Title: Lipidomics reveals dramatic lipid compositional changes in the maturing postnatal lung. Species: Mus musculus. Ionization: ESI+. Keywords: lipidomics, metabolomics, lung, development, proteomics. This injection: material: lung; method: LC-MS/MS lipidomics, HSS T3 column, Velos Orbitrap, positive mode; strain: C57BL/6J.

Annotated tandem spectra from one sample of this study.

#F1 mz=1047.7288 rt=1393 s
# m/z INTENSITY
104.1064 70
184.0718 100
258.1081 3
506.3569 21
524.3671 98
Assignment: The ion is C52H109N2O14P2+. Class: Glycerophospholipids. (p = 0.99)

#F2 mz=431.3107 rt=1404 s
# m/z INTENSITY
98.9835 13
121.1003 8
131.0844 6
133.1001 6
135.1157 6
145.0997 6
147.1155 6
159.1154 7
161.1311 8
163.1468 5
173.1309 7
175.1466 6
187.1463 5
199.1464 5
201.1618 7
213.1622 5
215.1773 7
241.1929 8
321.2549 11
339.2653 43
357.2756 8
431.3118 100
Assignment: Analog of MG 18:2; mass difference +76.0313, +C6H4. Ion C27H43O4+, neutral C27H42O4. Treat the relationship as a lead only.

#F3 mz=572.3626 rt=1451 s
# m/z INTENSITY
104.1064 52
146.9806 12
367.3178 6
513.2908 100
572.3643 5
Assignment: C28H56NNaO7P+; most likely C28H56NO7P as [M+Na]+. No structure assigned. Class: Glycerophospholipids. (p = 0.96)

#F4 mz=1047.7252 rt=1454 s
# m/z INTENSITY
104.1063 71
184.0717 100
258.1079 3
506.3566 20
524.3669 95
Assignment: The ion is C52H109N2O14P2+. Class: Glycerophospholipids. (p = 0.99)

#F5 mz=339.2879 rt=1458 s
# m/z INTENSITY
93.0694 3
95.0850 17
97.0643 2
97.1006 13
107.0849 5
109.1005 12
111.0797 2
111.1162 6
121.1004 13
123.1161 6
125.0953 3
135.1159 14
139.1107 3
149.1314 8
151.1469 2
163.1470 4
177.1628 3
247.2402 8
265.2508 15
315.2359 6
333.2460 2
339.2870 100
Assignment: The ion is C21H39O3+. (p = 1.00)

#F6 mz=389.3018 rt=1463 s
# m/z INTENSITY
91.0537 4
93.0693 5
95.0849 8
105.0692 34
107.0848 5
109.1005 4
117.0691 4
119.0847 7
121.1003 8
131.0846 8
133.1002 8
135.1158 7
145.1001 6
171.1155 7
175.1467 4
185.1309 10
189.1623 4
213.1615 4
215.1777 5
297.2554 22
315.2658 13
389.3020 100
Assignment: The ion is C25H41O3+. (p = 1.00)

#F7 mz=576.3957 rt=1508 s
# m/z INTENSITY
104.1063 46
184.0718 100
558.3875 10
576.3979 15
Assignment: [M+H]+ of LPC 22:2, C30H58NO7P (rule-based lipid annotation). Double-bond position and branching are not determined.

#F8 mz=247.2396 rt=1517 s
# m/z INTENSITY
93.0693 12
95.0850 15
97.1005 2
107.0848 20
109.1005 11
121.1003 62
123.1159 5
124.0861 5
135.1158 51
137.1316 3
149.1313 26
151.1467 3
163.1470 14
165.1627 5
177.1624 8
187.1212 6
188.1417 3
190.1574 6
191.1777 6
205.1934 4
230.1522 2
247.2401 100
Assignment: The ion is C18H31+. (p = 1.00)

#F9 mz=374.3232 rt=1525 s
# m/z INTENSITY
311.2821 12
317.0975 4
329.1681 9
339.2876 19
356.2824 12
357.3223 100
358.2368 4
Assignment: The ion is C21H44NO4+. (p = 0.92)

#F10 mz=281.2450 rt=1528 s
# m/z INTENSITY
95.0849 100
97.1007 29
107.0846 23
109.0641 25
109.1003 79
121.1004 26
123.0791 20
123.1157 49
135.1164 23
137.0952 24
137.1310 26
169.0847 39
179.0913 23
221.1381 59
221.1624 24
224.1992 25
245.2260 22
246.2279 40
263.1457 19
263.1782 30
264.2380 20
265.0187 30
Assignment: The ion is C18H33O2+. (p = 0.99)

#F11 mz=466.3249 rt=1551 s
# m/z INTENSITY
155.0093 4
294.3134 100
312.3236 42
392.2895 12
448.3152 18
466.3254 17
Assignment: C23H49NO6P+; most likely C23H48NO6P as [M+H]+. No structure assigned. Class: Glycerophospholipids. (p = 0.98)

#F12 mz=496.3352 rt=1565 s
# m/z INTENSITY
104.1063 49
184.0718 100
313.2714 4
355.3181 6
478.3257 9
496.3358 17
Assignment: The ion is C24H51NO7P+. Class: Glycerophospholipids. (p = 0.99)
